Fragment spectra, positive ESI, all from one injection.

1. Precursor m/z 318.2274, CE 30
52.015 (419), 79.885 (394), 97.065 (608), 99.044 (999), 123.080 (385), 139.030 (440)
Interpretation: Ion formula C16H32NO5+; adduct and structure open. Confidence 0.91. RT 845 s.
Peaks: 97.065 C6H9O+; 99.044 C5H7O2+; 123.080 C8H11O+

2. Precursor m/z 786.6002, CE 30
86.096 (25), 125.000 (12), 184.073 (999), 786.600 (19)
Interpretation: Ion formula C44H85NO8P+; adduct and structure open. Likely class: Glycerophospholipids. Confidence 1.00. RT 847 s.
Peaks: 184.073 C5H15NO4P+; 786.600 C44H85NO8P+ precursor

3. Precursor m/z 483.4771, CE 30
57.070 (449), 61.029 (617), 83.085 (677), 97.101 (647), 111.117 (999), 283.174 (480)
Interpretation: C31H63O3+; most likely C31H62O3 as [M+H]+. No structure assigned. Confidence 0.81. RT 843 s.
Peaks: 57.070 C4H9+; 61.029 C2H5O2+; 83.085 C6H11+; 97.101 C7H13+; 111.117 C8H15+
Structure candidates for C31H62O3 [M+H]+, most likely first: CC(=O)OCCCCCCCCCCCCCCCCCCCCCCCCCCCCCO (in silico), p=14%; 3-hydroxy-2,4-dimethylheptacosyl acetate, CCCCCCCCCCCCCCCCCCCCCCCC(C)C(O)C(C)COC(C)=O, p=4%; other, p=82%

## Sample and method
Source: Caenorhabditis elegans
MS platform: Thermo Orbitrap ID-X Tribrid
Study design: Lipidomics of C. elegans comparing wild type, osm-8 null mutants and osm-8; ptr-23 double mutants grown under isotonic conditions. The study asks how skin-expressed osm-8 and ptr-23 alter lysosomal lipids such as BMP.
Material: whole worms (day 1 adults)
Time: day 1 adult
Medium: NGM plates with OP50, 51 mM NaCl
Genotype: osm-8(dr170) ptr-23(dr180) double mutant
Method: positive mode lipidomics, C18
Dataset: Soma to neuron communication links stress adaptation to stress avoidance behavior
